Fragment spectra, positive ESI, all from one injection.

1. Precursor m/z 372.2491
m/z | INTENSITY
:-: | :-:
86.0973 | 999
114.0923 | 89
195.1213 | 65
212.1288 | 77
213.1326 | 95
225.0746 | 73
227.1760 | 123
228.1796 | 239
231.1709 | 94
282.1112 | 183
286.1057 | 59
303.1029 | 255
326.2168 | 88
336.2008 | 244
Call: Ion C18H34N3O5+, likely [M+H]+ of C18H33N3O5; structure open. RT 9.4 min.
Peak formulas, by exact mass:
- 231.1709: C11H23N2O3+ (loss of C7H11NO2)
- 227.1760: C12H23N2O2+ (loss of C6H11NO3)
- 212.1288: C11H18NO3+ (loss of C7H16N2O2)
- 114.0923: C6H12NO+
- 86.0973: C5H12N+

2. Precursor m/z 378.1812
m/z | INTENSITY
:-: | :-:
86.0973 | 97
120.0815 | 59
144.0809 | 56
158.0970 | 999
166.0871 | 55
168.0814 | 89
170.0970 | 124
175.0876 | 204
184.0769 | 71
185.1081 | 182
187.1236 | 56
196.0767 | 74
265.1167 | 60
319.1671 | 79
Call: Ion C22H24N3O3+, likely [M+H]+ of C22H23N3O3; structure open. RT 9.4 min.
Peak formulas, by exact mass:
- 196.0767: C13H10NO+ (loss of C9H14N2O2)
- 187.1236: C12H15N2+ (loss of C10H9NO3)
- 185.1081: C12H13N2+ (loss of C10H11NO3)
- 184.0769: C12H10NO+ (loss of C10H14N2O2)
- 175.0876: C10H11N2O+
- 170.0970: C12H12N+
- 168.0814: C12H10N+
- 166.0871: C9H12NO2+
- 158.0970: C11H12N+
- 144.0809: C10H10N+
- 120.0815: C8H10N+
- 86.0973: C5H12N+

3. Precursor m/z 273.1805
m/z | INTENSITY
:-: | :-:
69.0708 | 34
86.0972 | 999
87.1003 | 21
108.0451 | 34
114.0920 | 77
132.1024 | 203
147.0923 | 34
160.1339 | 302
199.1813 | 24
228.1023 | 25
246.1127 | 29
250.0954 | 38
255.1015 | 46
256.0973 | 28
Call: Ion C13H25N2O4+, likely [M+H]+ of C13H24N2O4; structure open. Likely class: Carboxylic acids and derivatives. RT 9.4 min.
Peak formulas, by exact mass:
- 160.1339: C8H18NO2+ (loss of C5H7NO2)
- 132.1024: C6H14NO2+ (loss of C7H11NO2)
- 114.0920: C6H12NO+ (loss of C7H13NO3)
- 86.0972: C5H12N+ (loss of C8H13NO4)

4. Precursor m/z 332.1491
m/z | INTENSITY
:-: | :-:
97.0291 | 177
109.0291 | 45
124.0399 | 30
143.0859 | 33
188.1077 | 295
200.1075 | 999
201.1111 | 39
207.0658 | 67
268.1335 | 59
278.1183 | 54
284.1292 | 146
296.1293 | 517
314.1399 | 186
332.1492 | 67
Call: The ion is C18H22NO5+. RT 9.4 min.
Peak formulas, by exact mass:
- 332.1492: C18H22NO5+ precursor
- 314.1399: C18H20NO4+ (loss of H2O)
- 296.1293: C18H18NO3+ (loss of 2 H2O)
- 284.1292: C17H18NO3+ (loss of CH4O2)
- 278.1183: C18H16NO2+ (loss of 3 H2O)
- 268.1335: C17H18NO2+ (loss of CH2O2 + H2O)
- 207.0658: C11H11O4+ (loss of C7H11NO)
- 200.1075: C13H14NO+ (loss of C5H8O4)
- 188.1077: C12H14NO+ (loss of C6H8O4)
- 109.0291: C6H5O2+
- 97.0291: C5H5O2+

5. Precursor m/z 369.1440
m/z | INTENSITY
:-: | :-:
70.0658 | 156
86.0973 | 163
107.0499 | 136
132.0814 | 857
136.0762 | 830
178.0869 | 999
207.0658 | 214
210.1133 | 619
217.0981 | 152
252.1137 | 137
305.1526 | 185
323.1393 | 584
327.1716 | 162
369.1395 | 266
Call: Ion C20H21N2O5+, likely [M+H]+ of C20H20N2O5; structure open. Likely class: Carboxylic acids and derivatives. RT 9.4 min.
Peak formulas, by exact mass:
- 323.1393: C19H19N2O3+ (loss of CH2O2)
- 217.0981: C12H13N2O2+ (loss of C8H8O3)
- 210.1133: C11H16NO3+ (loss of C9H5NO2)
- 207.0658: C11H11O4+ (loss of C9H10N2O)
- 178.0869: C10H12NO2+ (loss of C10H9NO3)
- 136.0762: C8H10NO+
- 132.0814: C9H10N+
- 107.0499: C7H7O+
- 86.0973: C5H12N+
- 70.0658: C4H8N+

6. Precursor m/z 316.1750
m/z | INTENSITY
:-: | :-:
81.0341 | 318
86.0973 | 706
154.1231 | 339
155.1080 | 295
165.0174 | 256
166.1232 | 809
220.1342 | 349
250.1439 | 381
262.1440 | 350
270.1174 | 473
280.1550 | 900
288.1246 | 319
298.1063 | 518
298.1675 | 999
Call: Ion formula probably C15H26NO6+. RT 9.4 min.
Peak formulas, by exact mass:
- 298.1675: C15H24NO5+ (loss of H2O)
- 280.1550: C15H22NO4+ (loss of 2 H2O)
- 262.1440: C15H20NO3+ (loss of 3 H2O)
- 220.1342: C13H18NO2+ (loss of C2H8O4)
- 166.1232: C10H16NO+ (loss of C5H10O5)
- 155.1080: C9H15O2+ (loss of C6H11NO4)
- 154.1231: C9H16NO+ (loss of C6H10O5)
- 86.0973: C5H12N+
- 81.0341: C5H5O+

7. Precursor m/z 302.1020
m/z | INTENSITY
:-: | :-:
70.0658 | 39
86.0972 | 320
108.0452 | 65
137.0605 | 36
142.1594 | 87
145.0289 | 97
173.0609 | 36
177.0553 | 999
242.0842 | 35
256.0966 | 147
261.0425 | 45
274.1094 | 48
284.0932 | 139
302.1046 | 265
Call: Ion formula probably C16H16NO5+. RT 9.4 min.
Peak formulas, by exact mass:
- 302.1046: C16H16NO5+ precursor
- 284.0932: C16H14NO4+ (loss of H2O)
- 274.1094: C15H16NO4+ (loss of CO)
- 177.0553: C10H9O3+ (loss of C6H7NO2)
- 145.0289: C9H5O2+ (loss of C7H11NO3)
- 108.0452: C6H6NO+ (loss of C10H10O4)

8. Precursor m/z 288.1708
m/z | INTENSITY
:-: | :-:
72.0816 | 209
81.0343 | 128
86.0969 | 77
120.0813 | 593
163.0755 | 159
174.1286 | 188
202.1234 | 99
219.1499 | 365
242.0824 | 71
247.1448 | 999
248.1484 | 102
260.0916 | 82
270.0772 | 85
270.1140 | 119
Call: Ion formula probably C16H22N3O2+. RT 9.3 min.
Peak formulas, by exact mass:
- 247.1448: C14H19N2O2+ (loss of C2H3N)
- 219.1499: C13H19N2O+ (loss of C3H3NO)
- 202.1234: C13H16NO+ (loss of C3H6N2O)
- 174.1286: C12H16N+ (loss of C4H6N2O2)
- 163.0755: C10H11O2+ (loss of C6H11N3)
- 120.0813: C8H10N+ (loss of C8H12N2O2)
- 86.0969: C5H12N+
- 81.0343: C5H5O+
- 72.0816: C4H10N+

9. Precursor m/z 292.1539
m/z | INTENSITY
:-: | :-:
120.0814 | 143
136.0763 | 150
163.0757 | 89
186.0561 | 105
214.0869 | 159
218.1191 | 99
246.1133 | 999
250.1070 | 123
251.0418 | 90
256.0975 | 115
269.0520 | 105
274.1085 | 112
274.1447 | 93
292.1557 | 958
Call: Ion C16H22NO4+, likely [M+H]+ of C16H21NO4; structure open. RT 9.4 min.
Peak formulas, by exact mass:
- 292.1557: C16H22NO4+ precursor
- 274.1447: C16H20NO3+ (loss of H2O)
- 246.1133: C14H16NO3+ (loss of C2H6O)
- 218.1191: C13H16NO2+ (loss of C3H6O2)
- 214.0869: C13H12NO2+ (loss of C3H10O2)
- 163.0757: C10H11O2+ (loss of C6H11NO2)
- 136.0763: C8H10NO+ (loss of C8H12O3)
- 120.0814: C8H10N+ (loss of C8H12O4)

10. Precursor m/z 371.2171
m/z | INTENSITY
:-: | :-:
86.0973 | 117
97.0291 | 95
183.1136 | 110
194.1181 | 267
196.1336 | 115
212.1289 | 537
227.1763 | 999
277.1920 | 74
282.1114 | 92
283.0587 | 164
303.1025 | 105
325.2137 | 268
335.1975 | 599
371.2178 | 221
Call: The ion is C18H31N2O6+. RT 9.4 min.
Peak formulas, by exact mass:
- 371.2178: C18H31N2O6+ precursor
- 335.1975: C18H27N2O4+ (loss of 2 H2O)
- 325.2137: C17H29N2O4+ (loss of CH2O2)
- 277.1920: C16H25N2O2+ (loss of C2H6O4)
- 227.1763: C12H23N2O2+ (loss of C6H8O4)
- 212.1289: C11H18NO3+ (loss of C7H13NO3)
- 196.1336: C11H18NO2+ (loss of C7H13NO4)
- 194.1181: C11H16NO2+ (loss of C7H15NO4)
- 183.1136: C9H15N2O2+ (loss of C9H16O4)
- 97.0291: C5H5O2+
- 86.0973: C5H12N+

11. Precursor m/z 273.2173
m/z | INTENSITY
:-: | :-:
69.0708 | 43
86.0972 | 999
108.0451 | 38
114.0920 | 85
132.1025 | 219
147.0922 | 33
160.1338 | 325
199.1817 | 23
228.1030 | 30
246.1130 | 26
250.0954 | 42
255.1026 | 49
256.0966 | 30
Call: Ion C14H29N2O3+, likely [M+H]+ of C14H28N2O3; structure open. Likely class: Carboxylic acids and derivatives. RT 9.4 min.
Peak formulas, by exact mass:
- 160.1338: C8H18NO2+ (loss of C6H11NO)
- 132.1025: C6H14NO2+ (loss of C8H15NO)
- 114.0920: C6H12NO+ (loss of C8H17NO2)
- 86.0972: C5H12N+ (loss of C9H17NO3)
- 69.0708: C5H9+

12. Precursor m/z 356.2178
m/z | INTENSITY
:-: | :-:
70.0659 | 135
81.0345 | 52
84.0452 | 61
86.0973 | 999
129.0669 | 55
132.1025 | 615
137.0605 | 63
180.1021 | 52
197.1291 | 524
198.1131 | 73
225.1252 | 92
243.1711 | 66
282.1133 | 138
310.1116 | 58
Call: The ion is C17H30N3O5+. RT 9.3 min.
Peak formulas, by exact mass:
- 243.1711: C12H23N2O3+ (loss of C5H7NO2)
- 225.1252: C11H17N2O3+ (loss of C6H13NO2)
- 198.1131: C10H16NO3+ (loss of C7H14N2O2)
- 197.1291: C10H17N2O2+ (loss of C7H13NO3)
- 180.1021: C10H14NO2+ (loss of C7H16N2O3)
- 137.0605: C8H9O2+
- 132.1025: C6H14NO2+
- 129.0669: C5H9N2O2+
- 86.0973: C5H12N+
- 84.0452: C4H6NO+
- 81.0345: C5H5O+
- 70.0659: C4H8N+

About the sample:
Source given for the study: cereal vinegar sediment (food)
Acquired on: Q Exactive HF-X
Preparation in this study: 100 mg sediment extracted with 80% methanol containing 2-chlorophenylalanine, bead grinding, ultrasonication, centrifugation, 0.22 um filtration. Vanquish UHPLC, HSS T3 column, Q Exactive HF-X, positive mode, DDA HCD.
Material: cereal vinegar sediment
Method: positive mode, HSS T3, Q Exactive HF-X
Extract: 80% methanol
Project: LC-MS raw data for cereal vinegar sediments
